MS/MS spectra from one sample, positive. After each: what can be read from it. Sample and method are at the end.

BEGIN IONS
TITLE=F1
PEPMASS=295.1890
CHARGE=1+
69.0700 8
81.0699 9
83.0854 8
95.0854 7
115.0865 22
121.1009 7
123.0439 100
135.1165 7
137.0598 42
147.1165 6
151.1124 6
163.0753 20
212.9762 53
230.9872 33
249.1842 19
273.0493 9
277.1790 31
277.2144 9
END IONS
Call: Likely formula C17H26O4 ([M+H]+, ion C17H27O4+). tR 337 s.
Ranked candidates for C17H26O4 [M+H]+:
  11-(3,4-dihydroxyphenyl)undecanoic acid, O=C(O)CCCCCCCCCCc1ccc(O)c(O)c1, p=0.24
  11-(2,5-dihydroxyphenyl)undecanoic acid, O=C(O)CCCCCCCCCCc1cc(O)ccc1O, p=0.04
  1-(3,4-dihydroxyphenyl)-1-hydroxyundecan-2-one, CCCCCCCCCC(=O)C(O)c1ccc(O)c(O)c1, p=0.04
  not listed, p=0.68

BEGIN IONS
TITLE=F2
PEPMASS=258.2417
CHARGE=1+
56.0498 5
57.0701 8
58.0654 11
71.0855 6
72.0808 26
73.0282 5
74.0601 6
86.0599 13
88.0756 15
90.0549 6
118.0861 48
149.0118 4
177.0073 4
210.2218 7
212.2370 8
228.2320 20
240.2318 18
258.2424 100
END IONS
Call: Fragments: 240.2318 C15H30NO+, 228.2320 C14H30NO+, 118.0861 C5H12NO2+, 72.0808 C4H10N+. Composition C15H32NO2+; not identified further. tR 337 s.

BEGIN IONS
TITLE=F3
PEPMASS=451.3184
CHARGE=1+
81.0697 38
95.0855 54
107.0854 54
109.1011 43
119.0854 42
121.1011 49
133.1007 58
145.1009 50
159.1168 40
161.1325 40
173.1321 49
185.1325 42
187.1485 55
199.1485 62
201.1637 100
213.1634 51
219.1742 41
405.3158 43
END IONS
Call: Fragments: 201.1637 C15H21+, 199.1485 C15H19+. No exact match. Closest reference: 3-Hydroxy-11-ursen-28,13-olide, CC1CCC23CCC4(C)C5(C)CCC6C(C)(C)C(O)CCC6(C)C5C=CC4(OC2=O)C3C1C ([M+H-H2O]+ 437.3414), shifted by +13.9793 (+O -H2). That gives C30H43O3+. The scaffold is a hypothesis. tR 338 s.

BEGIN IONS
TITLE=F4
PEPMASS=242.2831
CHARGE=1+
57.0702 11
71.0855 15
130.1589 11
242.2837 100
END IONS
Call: Peaks explained: 130.1589 C8H20N+, 71.0855 C5H11+, 57.0702 C4H9+. Composition C16H36N+; not identified further. Likely class: Organonitrogen compounds. tR 339 s.

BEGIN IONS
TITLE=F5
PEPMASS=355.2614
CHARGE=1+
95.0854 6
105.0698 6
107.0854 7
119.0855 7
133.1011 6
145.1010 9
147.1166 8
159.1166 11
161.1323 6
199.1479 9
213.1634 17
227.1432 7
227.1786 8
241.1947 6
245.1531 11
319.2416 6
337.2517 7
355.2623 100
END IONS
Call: Composition C24H35O2+; not identified further. Likely class: Steroids and steroid derivatives. tR 339 s.

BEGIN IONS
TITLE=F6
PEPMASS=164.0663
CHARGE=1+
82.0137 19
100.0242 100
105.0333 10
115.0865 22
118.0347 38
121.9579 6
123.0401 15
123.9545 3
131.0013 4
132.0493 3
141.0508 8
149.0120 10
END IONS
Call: Unassigned. tR 340 s.

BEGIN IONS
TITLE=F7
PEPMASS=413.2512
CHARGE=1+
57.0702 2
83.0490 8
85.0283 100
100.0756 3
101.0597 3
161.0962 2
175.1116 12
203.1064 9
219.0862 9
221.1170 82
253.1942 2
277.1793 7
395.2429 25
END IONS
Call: Ion formula probably C22H37O7+. tR 340 s.

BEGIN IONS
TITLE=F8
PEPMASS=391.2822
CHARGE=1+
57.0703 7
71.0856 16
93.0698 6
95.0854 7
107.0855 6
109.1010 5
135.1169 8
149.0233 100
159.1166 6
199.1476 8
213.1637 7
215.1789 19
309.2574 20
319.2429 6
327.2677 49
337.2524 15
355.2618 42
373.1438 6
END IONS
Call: Main product ions: 355.2618 C24H35O2+, 327.2677 C23H35O+, 149.0233 C8H5O3+. Composition C24H39O4+; not identified further. tR 340 s.

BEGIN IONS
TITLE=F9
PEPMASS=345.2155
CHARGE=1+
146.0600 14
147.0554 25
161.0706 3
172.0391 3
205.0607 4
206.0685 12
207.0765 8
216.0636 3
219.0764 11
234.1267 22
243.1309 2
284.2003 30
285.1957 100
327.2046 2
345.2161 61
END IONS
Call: Likely formula C20H28N2O3 ([M+H]+, ion C20H29N2O3+). tR 341 s.

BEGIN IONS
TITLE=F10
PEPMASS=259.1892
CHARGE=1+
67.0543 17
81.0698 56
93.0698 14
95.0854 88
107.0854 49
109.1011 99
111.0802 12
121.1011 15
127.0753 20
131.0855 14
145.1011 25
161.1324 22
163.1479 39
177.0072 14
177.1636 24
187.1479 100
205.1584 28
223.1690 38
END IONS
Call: Assigned ions: 187.1479 C14H19+, 109.1011 C8H13+, 95.0854 C7H11+. Likely formula C14H26O4 ([M+H]+, ion C14H27O4+). tR 343 s.

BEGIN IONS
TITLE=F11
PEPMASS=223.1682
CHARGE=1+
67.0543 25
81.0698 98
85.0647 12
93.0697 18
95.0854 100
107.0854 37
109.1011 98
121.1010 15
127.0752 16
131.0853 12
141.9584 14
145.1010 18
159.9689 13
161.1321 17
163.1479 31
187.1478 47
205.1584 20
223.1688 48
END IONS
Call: Fragments: 187.1478 C14H19+, 163.1479 C12H19+, 109.1011 C8H13+, 107.0854 C8H11+, 95.0854 C7H11+, 81.0698 C6H9+. Composition C14H23O2+; not identified further. tR 343 s.

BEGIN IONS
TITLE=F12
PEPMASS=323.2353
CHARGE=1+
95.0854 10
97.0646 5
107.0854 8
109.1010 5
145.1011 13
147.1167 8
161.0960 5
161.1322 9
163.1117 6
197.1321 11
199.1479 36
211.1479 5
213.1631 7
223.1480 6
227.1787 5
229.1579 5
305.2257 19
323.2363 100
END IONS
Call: Peaks explained: 305.2257 C23H29+, 199.1479 C15H19+, 197.1321 C15H17+, 161.1322 C12H17+, 145.1011 C11H13+, 95.0854 C7H11+. Ion formula probably C23H31O+. May be an in-source fragment. tR 344 s.

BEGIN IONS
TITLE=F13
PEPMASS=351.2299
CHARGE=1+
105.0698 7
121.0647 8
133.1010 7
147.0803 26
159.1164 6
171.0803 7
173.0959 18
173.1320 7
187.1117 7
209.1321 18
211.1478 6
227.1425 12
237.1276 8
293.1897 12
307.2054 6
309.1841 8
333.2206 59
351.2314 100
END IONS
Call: Main product ions: 333.2206 C24H29O+, 173.0959 C12H13O+, 147.0803 C10H11O+. Composition C24H31O2+; not identified further. May be an in-source fragment. tR 344 s.

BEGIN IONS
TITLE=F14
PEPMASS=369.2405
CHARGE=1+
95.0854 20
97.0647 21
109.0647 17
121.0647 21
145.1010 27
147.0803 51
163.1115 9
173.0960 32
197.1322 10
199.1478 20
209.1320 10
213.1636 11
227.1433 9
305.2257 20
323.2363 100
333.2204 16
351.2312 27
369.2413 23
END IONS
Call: Assigned ions: 351.2312 C24H31O2+, 323.2363 C23H31O+, 173.0960 C12H13O+, 147.0803 C10H11O+, 145.1010 C11H13+, 121.0647 C8H9O+. Composition C24H33O3+; not identified further. Likely class: Steroids and steroid derivatives. tR 345 s.

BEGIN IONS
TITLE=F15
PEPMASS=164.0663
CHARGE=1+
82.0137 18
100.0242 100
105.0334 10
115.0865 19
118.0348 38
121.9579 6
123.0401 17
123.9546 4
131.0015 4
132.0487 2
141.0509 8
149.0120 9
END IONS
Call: Unassigned. tR 346 s.

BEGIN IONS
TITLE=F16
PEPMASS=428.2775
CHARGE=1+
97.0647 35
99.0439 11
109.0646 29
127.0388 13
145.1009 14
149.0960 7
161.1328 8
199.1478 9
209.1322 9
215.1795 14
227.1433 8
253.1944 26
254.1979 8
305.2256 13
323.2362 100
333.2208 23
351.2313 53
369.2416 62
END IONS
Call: Fragment formulas: 369.2416 C24H33O3+, 351.2313 C24H31O2+, 323.2362 C23H31O+. Ion formula probably C26H38NO4+. tR 346 s.

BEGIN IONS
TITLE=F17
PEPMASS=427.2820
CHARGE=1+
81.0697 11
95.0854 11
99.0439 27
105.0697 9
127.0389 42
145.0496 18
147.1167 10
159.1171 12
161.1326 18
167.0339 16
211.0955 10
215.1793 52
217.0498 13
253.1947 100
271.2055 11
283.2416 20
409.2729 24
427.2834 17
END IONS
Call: Composition C27H39O4+; not identified further. tR 347 s.

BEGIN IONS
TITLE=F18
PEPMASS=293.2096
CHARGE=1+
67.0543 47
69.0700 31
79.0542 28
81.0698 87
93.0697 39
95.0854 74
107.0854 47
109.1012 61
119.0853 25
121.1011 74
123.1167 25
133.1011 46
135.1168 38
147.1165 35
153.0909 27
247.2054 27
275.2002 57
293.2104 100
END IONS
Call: Composition C18H29O3+; not identified further. Likely class: Fatty Acyls. tR 347 s.

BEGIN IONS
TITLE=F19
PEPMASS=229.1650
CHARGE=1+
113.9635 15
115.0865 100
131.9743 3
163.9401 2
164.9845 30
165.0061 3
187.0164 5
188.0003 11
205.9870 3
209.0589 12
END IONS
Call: Composition C10H21N4O2+; not identified further. tR 348 s.

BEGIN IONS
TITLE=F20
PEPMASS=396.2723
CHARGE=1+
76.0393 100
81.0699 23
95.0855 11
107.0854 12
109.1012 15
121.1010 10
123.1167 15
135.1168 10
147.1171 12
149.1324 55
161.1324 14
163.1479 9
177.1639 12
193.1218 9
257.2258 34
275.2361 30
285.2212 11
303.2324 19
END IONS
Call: Assigned ions: 149.1324 C11H17+, 76.0393 C2H6NO2+. Likely formula C22H37NO5 ([M+H]+, ion C22H38NO5+). tR 348 s.

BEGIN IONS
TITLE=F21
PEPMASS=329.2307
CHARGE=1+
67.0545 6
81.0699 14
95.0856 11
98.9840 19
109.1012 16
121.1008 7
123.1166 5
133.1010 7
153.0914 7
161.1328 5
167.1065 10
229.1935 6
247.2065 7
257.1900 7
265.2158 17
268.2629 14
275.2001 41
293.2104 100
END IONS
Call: Fragment formulas: 293.2104 C18H29O3+, 275.2001 C18H27O2+, 265.2158 C17H29O2+, 109.1012 C8H13+. Composition C18H33O5+; not identified further. tR 348 s.

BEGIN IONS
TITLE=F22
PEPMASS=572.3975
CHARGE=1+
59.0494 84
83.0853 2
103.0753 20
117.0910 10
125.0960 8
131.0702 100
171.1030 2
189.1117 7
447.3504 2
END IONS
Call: Likely formula C27H54O11 ([M+NH4]+, ion C27H58NO11+). tR 349 s.
Ranked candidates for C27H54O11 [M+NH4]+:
  CC(O)COC(C)COC(C)COC(C)COC(C)COC(C)COC(C)COC(C)COC(C)C(=O)O (in silico), p=0.10
  CC(O)COC(C)COC(C)COC(C)C(=O)OC(C)COC(C)COC(C)COC(C)COC(C)CO, p=0.08
  CC(O)COC(C)COC(C)COC(C)COC(C)COC(C)COC(C)COC(C)COCCC(=O)O, p=0.07
  not listed, p=0.75

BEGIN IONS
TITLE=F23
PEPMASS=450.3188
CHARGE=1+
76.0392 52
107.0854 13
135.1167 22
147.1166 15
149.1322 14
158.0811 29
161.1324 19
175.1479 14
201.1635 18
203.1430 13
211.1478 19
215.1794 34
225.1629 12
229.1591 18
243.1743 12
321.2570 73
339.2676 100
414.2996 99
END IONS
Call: Glycoursodeoxycholic acid, CC(CCC(=O)NCC(=O)O)C1CCC2C3C(O)CC4CC(O)CCC4(C)C3CCC12C or a close isomer (C26H43NO5, [M+H]+). tR 350 s.
Ranked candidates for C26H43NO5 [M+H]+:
  Glycoursodeoxycholic acid, CC(CCC(=O)NCC(=O)O)C1CCC2C3C(O)CC4CC(O)CCC4(C)C3CCC12C, p=0.30
  glycodeoxycholic acid, CC(CCC(=O)NCC(=O)O)C1CCC2C3CCC4CC(O)CCC4(C)C3CC(O)C12C, p=0.10
  Glycohyodeoxycholic acid, CC(CCC(=O)NCC(=O)O)C1CCC2C3CC(O)C4CC(O)CCC4(C)C3CCC12C, p=0.05
  not listed, p=0.55

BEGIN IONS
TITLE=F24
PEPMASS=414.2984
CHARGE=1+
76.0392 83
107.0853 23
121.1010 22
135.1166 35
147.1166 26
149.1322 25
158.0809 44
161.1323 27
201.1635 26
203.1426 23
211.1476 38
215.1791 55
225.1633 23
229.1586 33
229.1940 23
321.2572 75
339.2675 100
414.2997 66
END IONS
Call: Composition C26H40NO3+; not identified further. May be an in-source fragment. Possibly an in-source product of F23. tR 350 s.

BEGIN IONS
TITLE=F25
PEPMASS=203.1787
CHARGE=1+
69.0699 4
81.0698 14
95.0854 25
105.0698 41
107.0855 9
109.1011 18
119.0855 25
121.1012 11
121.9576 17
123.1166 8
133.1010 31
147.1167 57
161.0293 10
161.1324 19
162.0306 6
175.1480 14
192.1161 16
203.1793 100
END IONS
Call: Composition C15H23+; not identified further. tR 351 s.

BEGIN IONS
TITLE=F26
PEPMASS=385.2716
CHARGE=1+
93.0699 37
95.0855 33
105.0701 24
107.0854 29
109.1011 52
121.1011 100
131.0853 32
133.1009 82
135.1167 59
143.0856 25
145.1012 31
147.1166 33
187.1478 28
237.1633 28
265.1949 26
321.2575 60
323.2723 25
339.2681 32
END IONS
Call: Composition C25H37O3+; not identified further. tR 352 s.

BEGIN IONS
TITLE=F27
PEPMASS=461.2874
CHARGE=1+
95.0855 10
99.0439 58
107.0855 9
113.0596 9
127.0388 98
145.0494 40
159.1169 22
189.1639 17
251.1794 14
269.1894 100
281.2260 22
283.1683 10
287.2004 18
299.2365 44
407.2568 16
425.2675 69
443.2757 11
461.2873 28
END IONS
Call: Ion formula probably C27H41O6+. tR 352 s.

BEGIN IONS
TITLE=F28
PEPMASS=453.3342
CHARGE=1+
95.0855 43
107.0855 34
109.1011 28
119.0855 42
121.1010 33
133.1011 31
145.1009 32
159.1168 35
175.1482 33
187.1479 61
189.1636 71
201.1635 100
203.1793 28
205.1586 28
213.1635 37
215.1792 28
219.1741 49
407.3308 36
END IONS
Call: Composition C30H45O3+; not identified further. tR 352 s.

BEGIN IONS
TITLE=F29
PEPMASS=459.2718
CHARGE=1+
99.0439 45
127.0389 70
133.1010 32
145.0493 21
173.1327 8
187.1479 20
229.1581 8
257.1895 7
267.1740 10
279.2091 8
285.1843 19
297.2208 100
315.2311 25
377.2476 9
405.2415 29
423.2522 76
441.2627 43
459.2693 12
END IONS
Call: Main product ions: 423.2522 C27H35O4+, 297.2208 C21H29O+, 127.0389 C6H7O3+. Composition C27H39O6+; not identified further. tR 354 s.

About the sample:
Organism listed for the study: Mammalia
Acquired on: Q Exactive
Preparation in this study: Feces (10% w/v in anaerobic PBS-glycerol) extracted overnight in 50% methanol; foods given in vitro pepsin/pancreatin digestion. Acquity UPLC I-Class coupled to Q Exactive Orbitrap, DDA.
Sample: method: LC-MS/MS, Q Exactive, DDA
Study: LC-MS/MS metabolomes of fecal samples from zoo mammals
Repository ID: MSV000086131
